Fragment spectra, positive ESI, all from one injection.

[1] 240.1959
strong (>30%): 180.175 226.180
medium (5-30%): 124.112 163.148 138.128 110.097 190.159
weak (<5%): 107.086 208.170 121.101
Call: Ion formula C14H26NO2+; adduct and structure open. Confidence 0.99. RT 1275 s.
Assigned peaks: 226.180: C13H24NO2+; 208.170: C13H22NO+; 190.159: C13H20N+; 180.175: C12H22N+; 163.148: C12H19+; 138.128: C9H16N+; 124.112: C8H14N+; 121.101: C9H13+; 110.097: C7H12N+; 107.086: C8H11+

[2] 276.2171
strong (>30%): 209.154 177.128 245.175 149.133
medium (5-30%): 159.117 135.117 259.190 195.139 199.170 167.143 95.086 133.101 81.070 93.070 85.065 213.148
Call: Ion C14H30NO4+, likely [M+NH4]+ of C14H26O4; structure open. Class: Fatty Acyls. Confidence 0.99. RT 1276 s.
Assigned peaks: 259.190: C14H27O4+; 245.175: C13H25O4+; 213.148: C12H21O3+; 209.154: C13H21O2+; 199.170: C12H23O2+; 195.139: C12H19O2+; 177.128: C12H17O+; 167.143: C11H19O+; 159.117: C12H15+; 149.133: C11H17+; 135.117: C10H15+; 133.101: C10H13+; 95.086: C7H11+; 93.070: C7H9+; 85.065: C5H9O+; 81.070: C6H9+

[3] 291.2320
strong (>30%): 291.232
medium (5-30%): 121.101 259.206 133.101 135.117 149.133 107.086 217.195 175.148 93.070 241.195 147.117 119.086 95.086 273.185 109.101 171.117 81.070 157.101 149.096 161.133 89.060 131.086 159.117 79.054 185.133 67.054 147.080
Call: Ion formula C19H31O2+; adduct and structure open. Confidence 1.00. RT 1276 s.
Assigned peaks: 291.232: C19H31O2+ (precursor); 259.206: C18H27O+; 241.195: C18H25+; 217.195: C16H25+; 175.148: C13H19+; 161.133: C12H17+; 159.117: C12H15+; 157.101: C12H13+; 149.133: C11H17+; 149.096: C10H13O+; 147.117: C11H15+; 147.080: C10H11O+; 135.117: C10H15+; 133.101: C10H13+; 131.086: C10H11+; 121.101: C9H13+; 119.086: C9H11+; 109.101: C8H13+; 107.086: C8H11+; 95.086: C7H11+; 93.070: C7H9+; 81.070: C6H9+; 79.054: C6H7+; 67.054: C5H7+

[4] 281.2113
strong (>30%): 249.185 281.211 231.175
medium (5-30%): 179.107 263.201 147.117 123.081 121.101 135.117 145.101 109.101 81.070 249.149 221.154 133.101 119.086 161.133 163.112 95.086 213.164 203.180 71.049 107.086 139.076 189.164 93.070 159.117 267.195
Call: Ion formula C17H29O3+; adduct and structure open. Confidence 1.00. RT 1277 s.
Assigned peaks: 281.211: C17H29O3+ (precursor); 267.195: C16H27O3+; 263.201: C17H27O2+; 249.185: C16H25O2+; 231.175: C16H23O+; 221.154: C14H21O2+; 213.164: C16H21+; 203.180: C15H23+; 189.164: C14H21+; 179.107: C11H15O2+; 163.112: C11H15O+; 161.133: C12H17+; 147.117: C11H15+; 145.101: C11H13+; 139.076: C8H11O2+; 135.117: C10H15+; 133.101: C10H13+; 123.081: C8H11O+; 121.101: C9H13+; 119.086: C9H11+; 109.101: C8H13+; 107.086: C8H11+; 95.086: C7H11+; 93.070: C7H9+; 81.070: C6H9+; 71.049: C4H7O+

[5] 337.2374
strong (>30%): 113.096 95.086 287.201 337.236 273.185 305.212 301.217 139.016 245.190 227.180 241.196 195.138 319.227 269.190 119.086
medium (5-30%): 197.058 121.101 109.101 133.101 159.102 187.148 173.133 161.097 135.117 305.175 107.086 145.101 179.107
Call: Ion formula C20H33O4+; adduct and structure open. Confidence 1.00. RT 1277 s.
Assigned peaks: 337.236: C20H33O4+ (precursor); 319.227: C20H31O3+; 305.212: C19H29O3+; 301.217: C20H29O2+; 287.201: C19H27O2+; 273.185: C18H25O2+; 269.190: C19H25O+; 245.190: C17H25O+; 241.196: C18H25+; 227.180: C17H23+; 195.138: C12H19O2+; 187.148: C14H19+; 179.107: C11H15O2+; 173.133: C13H17+; 161.097: C11H13O+; 159.102: C8H15O3+; 145.101: C11H13+; 135.117: C10H15+; 133.101: C10H13+; 121.101: C9H13+; 119.086: C9H11+; 113.096: C7H13O+; 109.101: C8H13+; 107.086: C8H11+; 95.086: C7H11+

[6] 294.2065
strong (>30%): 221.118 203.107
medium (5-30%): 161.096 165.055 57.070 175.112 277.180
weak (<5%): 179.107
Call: Ion formula C17H28NO3+; adduct and structure open. Class: Benzene and substituted derivatives. Confidence 1.00. RT 1278 s.
Assigned peaks: 277.180: C17H25O3+; 221.118: C13H17O3+; 179.107: C11H15O2+; 175.112: C12H15O+; 165.055: C9H9O3+; 161.096: C11H13O+; 57.070: C4H9+

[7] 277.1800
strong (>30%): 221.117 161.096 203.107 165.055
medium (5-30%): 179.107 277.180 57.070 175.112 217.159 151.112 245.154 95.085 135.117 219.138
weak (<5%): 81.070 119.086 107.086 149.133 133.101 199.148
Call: Ion formula C17H25O3+; adduct and structure open. Confidence 1.00. RT 1278 s.
Assigned peaks: 277.180: C17H25O3+ (precursor); 245.154: C16H21O2+; 221.117: C13H17O3+; 219.138: C14H19O2+; 217.159: C15H21O+; 203.107: C13H15O2+; 199.148: C15H19+; 179.107: C11H15O2+; 175.112: C12H15O+; 165.055: C9H9O3+; 161.096: C11H13O+; 151.112: C10H15O+; 149.133: C11H17+; 135.117: C10H15+; 133.101: C10H13+; 119.086: C9H11+; 107.086: C8H11+; 95.085: C7H11+; 81.070: C6H9+; 57.070: C4H9+

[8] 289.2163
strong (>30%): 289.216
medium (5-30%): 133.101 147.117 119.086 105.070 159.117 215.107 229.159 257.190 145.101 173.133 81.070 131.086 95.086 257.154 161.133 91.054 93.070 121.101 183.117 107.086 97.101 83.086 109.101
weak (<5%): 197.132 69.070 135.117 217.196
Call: Ion formula C19H29O2+; adduct and structure open. Confidence 1.00. RT 1279 s.
Assigned peaks: 289.216: C19H29O2+ (precursor); 257.190: C18H25O+; 229.159: C16H21O+; 217.196: C16H25+; 173.133: C13H17+; 161.133: C12H17+; 159.117: C12H15+; 147.117: C11H15+; 145.101: C11H13+; 135.117: C10H15+; 133.101: C10H13+; 131.086: C10H11+; 121.101: C9H13+; 119.086: C9H11+; 109.101: C8H13+; 107.086: C8H11+; 105.070: C8H9+; 97.101: C7H13+; 95.086: C7H11+; 93.070: C7H9+; 91.054: C7H7+; 83.086: C6H11+; 81.070: C6H9+; 69.070: C5H9+

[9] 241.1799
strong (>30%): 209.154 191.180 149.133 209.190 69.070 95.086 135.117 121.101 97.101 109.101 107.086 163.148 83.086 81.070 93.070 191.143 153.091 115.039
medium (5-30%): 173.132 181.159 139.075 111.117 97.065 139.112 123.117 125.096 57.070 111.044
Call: Level 3: related to FA 14:1, with +O -H2 (+13.9793 Da). So [M+H]+ of C14H24O3. Treat the relationship as a lead only. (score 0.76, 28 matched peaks). RT 1279 s.
Assigned peaks: 173.132: C13H17+; 153.091: C9H13O2+; 149.133: C11H17+; 139.112: C9H15O+; 139.075: C8H11O2+; 135.117: C10H15+; 125.096: C8H13O+; 123.117: C9H15+; 121.101: C9H13+; 111.117: C8H15+; 111.044: C6H7O2+; 109.101: C8H13+; 107.086: C8H11+; 97.101: C7H13+; 97.065: C6H9O+; 95.086: C7H11+; 93.070: C7H9+; 83.086: C6H11+; 81.070: C6H9+; 69.070: C5H9+; 57.070: C4H9+

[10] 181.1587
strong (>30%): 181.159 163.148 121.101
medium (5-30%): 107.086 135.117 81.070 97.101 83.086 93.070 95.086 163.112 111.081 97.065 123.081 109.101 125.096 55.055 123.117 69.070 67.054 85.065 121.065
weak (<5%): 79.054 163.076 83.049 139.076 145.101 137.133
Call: Ion formula C12H21O+; adduct and structure open. Confidence 1.00. May be an in-source fragment of scan 9. RT 1281 s.
Assigned peaks: 181.159: C12H21O+ (precursor); 163.148: C12H19+; 137.133: C10H17+; 135.117: C10H15+; 125.096: C8H13O+; 123.117: C9H15+; 123.081: C8H11O+; 121.101: C9H13+; 111.081: C7H11O+; 109.101: C8H13+; 107.086: C8H11+; 97.101: C7H13+; 97.065: C6H9O+; 95.086: C7H11+; 93.070: C7H9+; 85.065: C5H9O+; 83.086: C6H11+; 83.049: C5H7O+; 81.070: C6H9+; 79.054: C6H7+; 69.070: C5H9+; 67.054: C5H7+; 55.055: C4H7+

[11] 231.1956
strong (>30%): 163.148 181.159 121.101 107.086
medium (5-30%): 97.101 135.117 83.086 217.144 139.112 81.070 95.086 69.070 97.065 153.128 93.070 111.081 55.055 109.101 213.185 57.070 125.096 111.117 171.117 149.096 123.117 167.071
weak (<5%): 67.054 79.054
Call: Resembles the [M+H]+ spectrum of 12-Hydroxy lauric acid (O=C(O)CCCCCCCCCCCO, m/z 217.1798); the precursor differs by +CH2. Ion C13H27O3+, neutral C13H26O3. Suggests one more CH2 (methylated form or homolog). The formula is firmer than the structure. RT 1281 s.
Assigned peaks: 213.185: C13H25O2+; 181.159: C12H21O+; 163.148: C12H19+; 153.128: C10H17O+; 135.117: C10H15+; 125.096: C8H13O+; 123.117: C9H15+; 121.101: C9H13+; 111.117: C8H15+; 111.081: C7H11O+; 109.101: C8H13+; 107.086: C8H11+; 97.101: C7H13+; 97.065: C6H9O+; 95.086: C7H11+; 93.070: C7H9+; 83.086: C6H11+; 81.070: C6H9+; 79.054: C6H7+; 69.070: C5H9+; 67.054: C5H7+; 57.070: C4H9+; 55.055: C4H7+

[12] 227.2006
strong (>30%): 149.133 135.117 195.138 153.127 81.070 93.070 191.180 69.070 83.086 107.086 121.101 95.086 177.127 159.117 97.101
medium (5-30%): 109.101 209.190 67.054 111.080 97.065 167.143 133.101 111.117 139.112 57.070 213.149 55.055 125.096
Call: Ion formula C14H27O2+; adduct and structure open. Confidence 1.00. RT 1282 s.
Assigned peaks: 209.190: C14H25O+; 191.180: C14H23+; 167.143: C11H19O+; 153.127: C10H17O+; 149.133: C11H17+; 139.112: C9H15O+; 125.096: C8H13O+; 121.101: C9H13+; 111.117: C8H15+; 111.080: C7H11O+; 109.101: C8H13+; 107.086: C8H11+; 97.101: C7H13+; 97.065: C6H9O+; 95.086: C7H11+; 93.070: C7H9+; 83.086: C6H11+; 81.070: C6H9+; 69.070: C5H9+; 67.054: C5H7+; 57.070: C4H9+; 55.055: C4H7+

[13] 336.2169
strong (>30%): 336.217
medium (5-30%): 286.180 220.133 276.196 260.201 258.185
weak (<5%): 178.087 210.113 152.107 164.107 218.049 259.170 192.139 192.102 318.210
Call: Ion C19H30NO4+, likely [M+H]+ of C19H29NO4; structure open. Confidence 0.78. RT 1283 s.
Ranked candidates for C19H29NO4 [M+H]+: 7% methyl 7-[5-(3-oxooct-1-enyl)-1,3-oxazol-4-yl]heptanoate, CCCCCC(=O)C=Cc1ocnc1CCCCCCC(=O)OC; 4% CCCC(=O)C1=C(N2CCCCC2)CC(C)(C)C(C(=O)OC)C1=O; 89% something else
Assigned peaks: 336.217: C19H30NO4+ (precursor); 286.180: C18H24NO2+; 276.196: C17H26NO2+; 260.201: C17H26NO+; 259.170: C17H23O2+; 258.185: C17H24NO+; 220.133: C13H18NO2+; 210.113: C11H16NO3+; 192.139: C12H18NO+; 192.102: C11H14NO2+; 178.087: C10H12NO2+; 164.107: C10H14NO+; 152.107: C9H14NO+

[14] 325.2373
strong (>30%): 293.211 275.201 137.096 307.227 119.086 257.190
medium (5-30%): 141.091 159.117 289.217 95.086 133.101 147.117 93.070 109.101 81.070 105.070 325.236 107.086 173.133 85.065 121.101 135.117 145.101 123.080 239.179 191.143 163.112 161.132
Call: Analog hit: FA 18:2;O3 | [M+H-H2O]+ | delta +14.0157 | +CH2. Ion formula C19H33O4+. The link is tentative. RT 1284 s.
Assigned peaks: 325.236: C19H33O4+ (precursor); 307.227: C19H31O3+; 293.211: C18H29O3+; 289.217: C19H29O2+; 275.201: C18H27O2+; 257.190: C18H25O+; 239.179: C18H23+; 191.143: C13H19O+; 173.133: C13H17+; 163.112: C11H15O+; 161.132: C12H17+; 159.117: C12H15+; 147.117: C11H15+; 145.101: C11H13+; 137.096: C9H13O+; 135.117: C10H15+; 133.101: C10H13+; 123.080: C8H11O+; 121.101: C9H13+; 119.086: C9H11+; 109.101: C8H13+; 107.086: C8H11+; 105.070: C8H9+; 95.086: C7H11+; 93.070: C7H9+; 81.070: C6H9+

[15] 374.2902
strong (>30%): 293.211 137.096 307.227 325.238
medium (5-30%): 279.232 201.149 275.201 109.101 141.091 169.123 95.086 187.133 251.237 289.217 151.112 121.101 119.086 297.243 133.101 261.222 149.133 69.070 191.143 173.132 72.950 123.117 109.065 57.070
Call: Ion C20H40NO5+, likely [M+NH4]+ of C20H36O5; structure open. Confidence 0.97. RT 1284 s.
Assigned peaks: 325.238: C19H33O4+; 307.227: C19H31O3+; 297.243: C18H33O3+; 293.211: C18H29O3+; 289.217: C19H29O2+; 279.232: C18H31O2+; 275.201: C18H27O2+; 261.222: C18H29O+; 251.237: C17H31O+; 201.149: C11H21O3+; 191.143: C13H19O+; 187.133: C10H19O3+; 173.132: C13H17+; 169.123: C10H17O2+; 151.112: C10H15O+; 149.133: C11H17+; 141.091: C8H13O2+; 137.096: C9H13O+; 133.101: C10H13+; 123.117: C9H15+; 121.101: C9H13+; 119.086: C9H11+; 109.101: C8H13+; 109.065: C7H9O+; 95.086: C7H11+; 69.070: C5H9+; 57.070: C4H9+

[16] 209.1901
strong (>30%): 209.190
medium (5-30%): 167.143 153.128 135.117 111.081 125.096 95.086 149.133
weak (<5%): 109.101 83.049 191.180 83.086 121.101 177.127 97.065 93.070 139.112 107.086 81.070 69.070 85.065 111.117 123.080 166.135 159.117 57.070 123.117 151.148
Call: Ion formula C14H25O+; adduct and structure open. Confidence 1.00. RT 1286 s.
Assigned peaks: 209.190: C14H25O+ (precursor); 191.180: C14H23+; 167.143: C11H19O+; 153.128: C10H17O+; 151.148: C11H19+; 149.133: C11H17+; 139.112: C9H15O+; 135.117: C10H15+; 125.096: C8H13O+; 123.117: C9H15+; 123.080: C8H11O+; 121.101: C9H13+; 111.117: C8H15+; 111.081: C7H11O+; 109.101: C8H13+; 107.086: C8H11+; 97.065: C6H9O+; 95.086: C7H11+; 93.070: C7H9+; 85.065: C5H9O+; 83.086: C6H11+; 83.049: C5H7O+; 81.070: C6H9+; 69.070: C5H9+; 57.070: C4H9+

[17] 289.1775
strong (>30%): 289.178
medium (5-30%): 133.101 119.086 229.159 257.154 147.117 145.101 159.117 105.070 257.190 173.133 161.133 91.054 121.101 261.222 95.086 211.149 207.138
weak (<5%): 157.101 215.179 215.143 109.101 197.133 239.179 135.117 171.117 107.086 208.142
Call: Ion formula C16H26NaO3+; adduct and structure open. This ion alone may not settle the call. Confidence 0.93. RT 1290 s.
Assigned peaks: 289.178: C16H26NaO3+ (precursor); 229.159: C16H21O+; 215.179: C16H23+; 215.143: C15H19O+; 211.149: C16H19+; 207.138: C13H19O2+; 197.133: C15H17+; 173.133: C13H17+; 171.117: C13H15+; 161.133: C12H17+; 159.117: C12H15+; 157.101: C12H13+; 147.117: C11H15+; 145.101: C11H13+; 135.117: C10H15+; 133.101: C10H13+; 121.101: C9H13+; 119.086: C9H11+; 109.101: C8H13+; 107.086: C8H11+; 105.070: C8H9+; 95.086: C7H11+; 91.054: C7H7+

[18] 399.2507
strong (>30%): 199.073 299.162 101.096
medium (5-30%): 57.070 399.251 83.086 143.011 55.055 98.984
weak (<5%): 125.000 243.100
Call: C18H39O7P, seen as [M+H]+; assigned to Tri(butoxyethyl)phosphate, CCCCOCCOP(=O)(OCCOCCCC)OCCOCCCC. Class: Organic phosphoric acids and derivatives. Confidence 0.97. RT 1291 s.
Ranked candidates for C18H39O7P [M+H]+: 97% Tri(butoxyethyl)phosphate, CCCCOCCOP(=O)(OCCOCCCC)OCCOCCCC; 3% something else
Assigned peaks: 399.251: C18H40O7P+ (precursor); 299.162: C12H28O6P+ (*OP(=O)(OCCOCCCC)OCCOCCCC); 243.100: C8H20O6P+; 199.073: C6H16O5P+; 143.011: C2H8O5P+; 125.000: C2H6O4P+; 101.096: C6H13O+ (*CCOCCCC); 98.984: H4O4P+; 83.086: C6H11+; 57.070: C4H9+ (*CCCC); 55.055: C4H7+

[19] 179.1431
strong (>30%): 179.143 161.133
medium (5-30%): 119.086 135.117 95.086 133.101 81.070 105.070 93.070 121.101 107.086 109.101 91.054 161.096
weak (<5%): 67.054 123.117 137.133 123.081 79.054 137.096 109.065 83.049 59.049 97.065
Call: Ion formula C12H19O+; adduct and structure open. Confidence 1.00. RT 1292 s.
Assigned peaks: 179.143: C12H19O+ (precursor); 161.133: C12H17+; 137.133: C10H17+; 137.096: C9H13O+; 135.117: C10H15+; 133.101: C10H13+; 123.117: C9H15+; 123.081: C8H11O+; 121.101: C9H13+; 119.086: C9H11+; 109.101: C8H13+; 109.065: C7H9O+; 107.086: C8H11+; 105.070: C8H9+; 97.065: C6H9O+; 95.086: C7H11+; 93.070: C7H9+; 91.054: C7H7+; 83.049: C5H7O+; 81.070: C6H9+; 79.054: C6H7+; 67.054: C5H7+; 59.049: C3H7O+

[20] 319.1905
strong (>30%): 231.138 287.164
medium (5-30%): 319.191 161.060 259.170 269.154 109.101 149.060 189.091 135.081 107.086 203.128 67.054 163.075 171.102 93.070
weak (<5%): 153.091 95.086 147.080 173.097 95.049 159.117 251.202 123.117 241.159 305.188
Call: Ion formula C19H27O4+; adduct and structure open. Confidence 1.00. RT 1293 s.
Assigned peaks: 319.191: C19H27O4+ (precursor); 287.164: C18H23O3+; 269.154: C18H21O2+; 259.170: C17H23O2+; 241.159: C17H21O+; 231.138: C15H19O2+; 203.128: C10H19O4+; 189.091: C12H13O2+; 173.097: C12H13O+; 171.102: C9H15O3+; 163.075: C10H11O2+; 161.060: C10H9O2+; 159.117: C12H15+; 153.091: C9H13O2+; 149.060: C9H9O2+; 147.080: C10H11O+; 135.081: C9H11O+; 123.117: C9H15+; 109.101: C8H13+; 107.086: C8H11+; 95.086: C7H11+; 95.049: C6H7O+; 93.070: C7H9+; 67.054: C5H7+

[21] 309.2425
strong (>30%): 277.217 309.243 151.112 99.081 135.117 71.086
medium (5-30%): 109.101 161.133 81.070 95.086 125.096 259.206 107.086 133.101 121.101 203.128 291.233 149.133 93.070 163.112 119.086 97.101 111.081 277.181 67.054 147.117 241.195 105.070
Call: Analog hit: FA 18:3;O | [M+H]+ | delta +14.0157 | +CH2. Ion C19H33O3+, neutral C19H32O3. The link is tentative. RT 1296 s.
Assigned peaks: 309.243: C19H33O3+ (precursor); 291.233: C19H31O2+; 277.217: C18H29O2+; 163.112: C11H15O+; 161.133: C12H17+; 151.112: C10H15O+; 149.133: C11H17+; 147.117: C11H15+; 135.117: C10H15+; 133.101: C10H13+; 125.096: C8H13O+; 121.101: C9H13+; 119.086: C9H11+; 111.081: C7H11O+; 109.101: C8H13+; 107.086: C8H11+; 105.070: C8H9+; 99.081: C6H11O+; 97.101: C7H13+; 95.086: C7H11+; 93.070: C7H9+; 81.070: C6H9+; 71.086: C5H11+; 67.054: C5H7+

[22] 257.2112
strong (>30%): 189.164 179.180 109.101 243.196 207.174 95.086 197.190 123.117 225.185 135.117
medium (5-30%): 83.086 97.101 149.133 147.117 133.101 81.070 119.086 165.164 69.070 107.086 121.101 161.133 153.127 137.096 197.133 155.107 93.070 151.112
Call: Ion C15H29O3+, likely [M+H]+ of C15H28O3; structure open. Confidence 0.98. RT 1298 s.
Assigned peaks: 243.196: C14H27O3+; 225.185: C14H25O2+; 207.174: C14H23O+; 197.190: C13H25O+; 189.164: C14H21+; 179.180: C13H23+; 165.164: C12H21+; 161.133: C12H17+; 155.107: C9H15O2+; 153.127: C10H17O+; 137.096: C9H13O+; 135.117: C10H15+; 133.101: C10H13+; 123.117: C9H15+; 121.101: C9H13+; 119.086: C9H11+; 109.101: C8H13+; 107.086: C8H11+; 97.101: C7H13+; 95.086: C7H11+; 93.070: C7H9+; 83.086: C6H11+; 81.070: C6H9+; 69.070: C5H9+

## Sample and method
Source given for the study: environmental samples
Sample: material: algae extract 45% in marine DOM; extract: PPL solid-phase extraction; method: laboratory 24
Data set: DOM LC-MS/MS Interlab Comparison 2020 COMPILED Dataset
